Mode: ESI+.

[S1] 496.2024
85.029; 20 (C4H5O2+) | 127.039; 10 (C6H7O3+) | 137.060; 100 (C8H9O2+) | 145.050; 21 (C6H9O4+) | 155.070; 20 (C8H11O3+) | 163.060; 6 (C6H11O5+) | 179.070; 9 (C10H11O3+) | 221.081; 4 (C12H13O4+) | 263.091; 10 (C14H15O5+) | 281.102; 6
Assignment: C20H34NO13+; most likely C20H30O13 as [M+NH4]+. No structure assigned. (p = 1.00). Eluted at 1.9 min.

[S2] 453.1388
85.029; 8 (C4H5O2+) | 123.044; 51 (C7H7O2+) | 139.039; 100 (C7H7O3+) | 147.044; 8 (C9H7O2+) | 151.039; 4 | 163.039; 5 (C9H7O3+) | 165.055; 28 (C9H9O3+) | 207.065; 4 | 273.075; 5 (C15H13O5+) | 291.086; 52 (C15H15O6+)
Assignment: C21H25O11+; most likely C21H24O11 as [M+H]+. No structure assigned. (p = 0.98). Eluted at 2.0 min.
Chance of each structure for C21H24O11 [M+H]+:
Catechin 7-O-glucopyranoside, OCC1OC(Oc2cc(O)c3c(c2)OC(c2ccc(O)c(O)c2)C(O)C3)C(O)C(O)C1O: 50%
Catechin-5-O-glucoside, OCC1OC(Oc2cc(O)cc3c2CC(O)C(c2ccc(O)c(O)c2)O3)C(O)C(O)C1O: 17%
Catechin 4'-O-glucopyranoside, OCC1OC(Oc2ccc(C3Oc4cc(O)cc(O)c4CC3O)cc2O)C(O)C(O)C1O: 7%
Catechin 3'-glucoside, OCC1OC(Oc2cc(C3Oc4cc(O)cc(O)c4CC3O)ccc2O)C(O)C(O)C1O: 5%
other: 21%

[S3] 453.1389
85.029; 8 (C4H5O2+) | 123.044; 52 (C7H7O2+) | 139.039; 100 (C7H7O3+) | 147.044; 7 (C9H7O2+) | 151.039; 4 (C8H7O3+) | 163.039; 5 (C9H7O3+) | 165.055; 30 (C9H9O3+) | 207.065; 4 | 273.076; 5 (C15H13O5+) | 291.086; 50 (C15H15O6+)
Assignment: C21H25O11+; most likely C21H24O11 as [M+H]+. No structure assigned. (p = 0.98). Eluted at 2.0 min.
Chance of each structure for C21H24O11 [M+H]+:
Catechin 7-O-glucopyranoside, OCC1OC(Oc2cc(O)c3c(c2)OC(c2ccc(O)c(O)c2)C(O)C3)C(O)C(O)C1O: 50%
Catechin-5-O-glucoside, OCC1OC(Oc2cc(O)cc3c2CC(O)C(c2ccc(O)c(O)c2)O3)C(O)C(O)C1O: 17%
Catechin 4'-O-glucopyranoside, OCC1OC(Oc2ccc(C3Oc4cc(O)cc(O)c4CC3O)cc2O)C(O)C(O)C1O: 7%
Catechin 3'-glucoside, OCC1OC(Oc2cc(C3Oc4cc(O)cc(O)c4CC3O)ccc2O)C(O)C(O)C1O: 5%
other: 21%

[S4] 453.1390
85.029; 8 (C4H5O2+) | 123.044; 49 (C7H7O2+) | 139.039; 100 (C7H7O3+) | 147.044; 7 (C9H7O2+) | 151.039; 4 | 163.039; 5 (C9H7O3+) | 165.055; 31 (C9H9O3+) | 207.065; 4 | 273.076; 6 (C15H13O5+) | 291.086; 48 (C15H15O6+)
Assignment: C21H25O11+; most likely C21H24O11 as [M+H]+. No structure assigned. (p = 0.98). Eluted at 2.0 min.
Chance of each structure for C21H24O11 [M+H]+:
Catechin 7-O-glucopyranoside, OCC1OC(Oc2cc(O)c3c(c2)OC(c2ccc(O)c(O)c2)C(O)C3)C(O)C(O)C1O: 50%
Catechin-5-O-glucoside, OCC1OC(Oc2cc(O)cc3c2CC(O)C(c2ccc(O)c(O)c2)O3)C(O)C(O)C1O: 17%
Catechin 4'-O-glucopyranoside, OCC1OC(Oc2ccc(C3Oc4cc(O)cc(O)c4CC3O)cc2O)C(O)C(O)C1O: 7%
Catechin 3'-glucoside, OCC1OC(Oc2cc(C3Oc4cc(O)cc(O)c4CC3O)ccc2O)C(O)C(O)C1O: 5%
other: 21%

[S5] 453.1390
85.029; 7 (C4H5O2+) | 123.044; 47 (C7H7O2+) | 139.039; 100 (C7H7O3+) | 147.044; 7 (C9H7O2+) | 151.039; 4 (C8H7O3+) | 163.039; 4 | 165.055; 28 (C9H9O3+) | 207.065; 4 | 273.076; 5 (C15H13O5+) | 291.086; 50 (C15H15O6+)
Assignment: C21H25O11+; most likely C21H24O11 as [M+H]+. No structure assigned. Class: Flavonoids. (p = 0.98). Eluted at 2.0 min.
Chance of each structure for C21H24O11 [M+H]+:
Catechin 7-O-glucopyranoside, OCC1OC(Oc2cc(O)c3c(c2)OC(c2ccc(O)c(O)c2)C(O)C3)C(O)C(O)C1O: 50%
Catechin-5-O-glucoside, OCC1OC(Oc2cc(O)cc3c2CC(O)C(c2ccc(O)c(O)c2)O3)C(O)C(O)C1O: 17%
Catechin 4'-O-glucopyranoside, OCC1OC(Oc2ccc(C3Oc4cc(O)cc(O)c4CC3O)cc2O)C(O)C(O)C1O: 7%
Catechin 3'-glucoside, OCC1OC(Oc2cc(C3Oc4cc(O)cc(O)c4CC3O)ccc2O)C(O)C(O)C1O: 5%
other: 21%

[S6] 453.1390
85.029; 9 (C4H5O2+) | 123.044; 46 (C7H7O2+) | 127.039; 4 (C6H7O3+) | 139.039; 100 (C7H7O3+) | 147.044; 7 (C9H7O2+) | 165.055; 29 (C9H9O3+) | 273.076; 6 (C15H13O5+) | 291.086; 47 (C15H15O6+) | 371.043; 5 | 453.137; 6 (C21H25O11+ (precursor))
Assignment: C21H25O11+; most likely C21H24O11 as [M+H]+. No structure assigned. (p = 0.98). Eluted at 2.0 min.
Chance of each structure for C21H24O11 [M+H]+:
Catechin 7-O-glucopyranoside, OCC1OC(Oc2cc(O)c3c(c2)OC(c2ccc(O)c(O)c2)C(O)C3)C(O)C(O)C1O: 50%
Catechin-5-O-glucoside, OCC1OC(Oc2cc(O)cc3c2CC(O)C(c2ccc(O)c(O)c2)O3)C(O)C(O)C1O: 17%
Catechin 4'-O-glucopyranoside, OCC1OC(Oc2ccc(C3Oc4cc(O)cc(O)c4CC3O)cc2O)C(O)C(O)C1O: 7%
Catechin 3'-glucoside, OCC1OC(Oc2cc(C3Oc4cc(O)cc(O)c4CC3O)ccc2O)C(O)C(O)C1O: 5%
other: 21%

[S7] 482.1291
123.044; 37 (C7H7O2+) | 267.050; 7 (C12H11O7+) | 295.045; 12 (C13H11O8+) | 297.060; 22 (C13H13O8+) | 313.055; 100 (C13H13O9+) | 324.097; 13 | 429.082; 11 (C21H17O10+ (loss of 2 H2O + NH3)) | 447.092; 18 (C21H19O11+ (loss of H2O + NH3)) | 465.104; 11 (C21H21O12+ (loss of NH3)) | 482.133; 13 (C21H24NO12+ (precursor))
Assignment: C21H24NO12+; most likely C21H20O12 as [M+NH4]+. No structure assigned. Class: Flavonoids. (p = 0.97). Eluted at 2.1 min.

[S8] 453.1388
85.029; 9 (C4H5O2+) | 123.044; 56 (C7H7O2+) | 127.039; 5 (C6H7O3+) | 139.039; 100 (C7H7O3+) | 147.044; 9 (C9H7O2+) | 165.055; 28 (C9H9O3+) | 273.075; 8 (C15H13O5+) | 291.086; 45 (C15H15O6+) | 371.041; 9 | 453.137; 6 (C21H25O11+ (precursor))
Assignment: C21H25O11+; most likely C21H24O11 as [M+H]+. No structure assigned. (p = 0.98). Eluted at 2.1 min.
Chance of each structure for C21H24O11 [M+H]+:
Catechin 7-O-glucopyranoside, OCC1OC(Oc2cc(O)c3c(c2)OC(c2ccc(O)c(O)c2)C(O)C3)C(O)C(O)C1O: 50%
Catechin-5-O-glucoside, OCC1OC(Oc2cc(O)cc3c2CC(O)C(c2ccc(O)c(O)c2)O3)C(O)C(O)C1O: 17%
Catechin 4'-O-glucopyranoside, OCC1OC(Oc2ccc(C3Oc4cc(O)cc(O)c4CC3O)cc2O)C(O)C(O)C1O: 7%
Catechin 3'-glucoside, OCC1OC(Oc2cc(C3Oc4cc(O)cc(O)c4CC3O)ccc2O)C(O)C(O)C1O: 5%
other: 21%

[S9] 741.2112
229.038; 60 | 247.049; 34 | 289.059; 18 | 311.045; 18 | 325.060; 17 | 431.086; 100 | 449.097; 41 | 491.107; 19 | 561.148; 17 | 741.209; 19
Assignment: Unassigned. Eluted at 2.3 min.

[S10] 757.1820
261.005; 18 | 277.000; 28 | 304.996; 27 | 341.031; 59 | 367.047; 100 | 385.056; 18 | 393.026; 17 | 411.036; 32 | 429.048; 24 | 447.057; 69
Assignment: No annotation. Eluted at 2.3 min.

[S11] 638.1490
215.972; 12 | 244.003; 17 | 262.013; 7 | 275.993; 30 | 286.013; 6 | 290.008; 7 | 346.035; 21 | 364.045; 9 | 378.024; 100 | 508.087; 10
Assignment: No confident match or formula. Eluted at 2.3 min.

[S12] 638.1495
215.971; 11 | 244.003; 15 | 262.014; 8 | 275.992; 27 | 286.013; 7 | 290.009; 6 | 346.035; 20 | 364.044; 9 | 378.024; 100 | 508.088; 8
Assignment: No confident match or formula. Eluted at 2.3 min.

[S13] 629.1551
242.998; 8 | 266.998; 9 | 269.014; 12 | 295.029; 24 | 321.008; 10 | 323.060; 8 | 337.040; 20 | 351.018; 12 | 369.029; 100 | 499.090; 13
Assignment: Not annotated. Eluted at 2.4 min.

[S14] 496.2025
85.029; 19 (C4H5O2+) | 97.029; 5 (C5H5O2+) | 127.039; 8 (C6H7O3+) | 137.060; 100 (C8H9O2+) | 145.050; 18 (C6H9O4+) | 155.070; 15 (C8H11O3+) | 163.060; 5 (C6H11O5+) | 179.070; 8 (C10H11O3+) | 263.091; 10 (C14H15O5+) | 281.102; 6
Assignment: C20H34NO13+; most likely C20H30O13 as [M+NH4]+. No structure assigned. (p = 1.00). Eluted at 2.4 min.

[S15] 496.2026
85.029; 17 (C4H5O2+) | 127.039; 8 (C6H7O3+) | 137.060; 100 (C8H9O2+) | 145.050; 21 (C6H9O4+) | 155.070; 18 (C8H11O3+) | 163.060; 6 (C6H11O5+) | 179.070; 7 (C10H11O3+) | 221.081; 5 (C12H13O4+) | 263.092; 8 (C14H15O5+) | 281.102; 5
Assignment: C20H34NO13+; most likely C20H30O13 as [M+NH4]+. No structure assigned. (p = 1.00). Eluted at 2.4 min.

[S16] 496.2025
85.029; 17 (C4H5O2+) | 127.039; 8 (C6H7O3+) | 137.060; 100 (C8H9O2+) | 145.049; 18 (C6H9O4+) | 155.070; 20 (C8H11O3+) | 163.060; 7 (C6H11O5+) | 179.070; 8 (C10H11O3+) | 221.081; 5 (C12H13O4+) | 263.091; 9 (C14H15O5+) | 281.102; 5
Assignment: C20H34NO13+; most likely C20H30O13 as [M+NH4]+. No structure assigned. (p = 1.00). Eluted at 2.4 min.

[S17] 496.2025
85.029; 19 (C4H5O2+) | 127.039; 6 (C6H7O3+) | 137.060; 100 (C8H9O2+) | 145.050; 17 (C6H9O4+) | 155.070; 21 (C8H11O3+) | 179.070; 6 (C10H11O3+) | 263.092; 7 (C14H15O5+) | 281.101; 4 | 335.412; 9 | 424.442; 4
Assignment: C20H34NO13+; most likely C20H30O13 as [M+NH4]+. No structure assigned. Class: Organooxygen compounds. (p = 0.98). Eluted at 2.5 min.

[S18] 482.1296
123.044; 52 (C7H7O2+) | 261.039; 8 (C13H9O6+) | 267.050; 16 (C12H11O7+) | 277.033; 10 | 295.045; 19 (C13H11O8+) | 297.060; 33 (C13H13O8+) | 313.055; 100 (C13H13O9+) | 335.403; 9 | 447.093; 15 (C21H19O11+ (loss of H2O + NH3)) | 482.133; 13 (C21H24NO12+ (precursor))
Assignment: C21H24NO12+; most likely C21H20O12 as [M+NH4]+. No structure assigned. Class: Flavonoids. (p = 0.99). Eluted at 2.8 min.

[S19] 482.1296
123.044; 47 (C7H7O2+) | 267.049; 11 (C12H11O7+) | 295.047; 20 | 297.060; 31 (C13H13O8+) | 313.055; 100 (C13H13O9+) | 335.416; 12 | 429.083; 9 (C21H17O10+ (loss of 2 H2O + NH3)) | 447.093; 18 (C21H19O11+ (loss of H2O + NH3)) | 465.104; 8 (C21H21O12+ (loss of NH3)) | 482.134; 13 (C21H24NO12+ (precursor))
Assignment: C21H24NO12+; most likely C21H20O12 as [M+NH4]+. No structure assigned. Class: Flavonoids. (p = 0.99). Eluted at 2.9 min.

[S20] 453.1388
85.029; 8 (C4H5O2+) | 123.044; 45 (C7H7O2+) | 139.039; 100 (C7H7O3+) | 147.044; 7 (C9H7O2+) | 151.039; 4 | 163.039; 4 (C9H7O3+) | 165.055; 31 (C9H9O3+) | 273.074; 7 | 291.086; 52 (C15H15O6+) | 371.044; 7
Assignment: C21H25O11+; most likely C21H24O11 as [M+H]+. No structure assigned. Class: Flavonoids. (p = 0.98). Eluted at 2.9 min.
Chance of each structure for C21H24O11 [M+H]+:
Catechin 7-O-glucopyranoside, OCC1OC(Oc2cc(O)c3c(c2)OC(c2ccc(O)c(O)c2)C(O)C3)C(O)C(O)C1O: 50%
Catechin-5-O-glucoside, OCC1OC(Oc2cc(O)cc3c2CC(O)C(c2ccc(O)c(O)c2)O3)C(O)C(O)C1O: 17%
Catechin 4'-O-glucopyranoside, OCC1OC(Oc2ccc(C3Oc4cc(O)cc(O)c4CC3O)cc2O)C(O)C(O)C1O: 7%
Catechin 3'-glucoside, OCC1OC(Oc2cc(C3Oc4cc(O)cc(O)c4CC3O)ccc2O)C(O)C(O)C1O: 5%
other: 21%

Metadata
Species: Vaccinium macrocarpon
Instrument: Orbitrap Fusion
Material: leaf
Setting: botanical garden, adult live plants
Title: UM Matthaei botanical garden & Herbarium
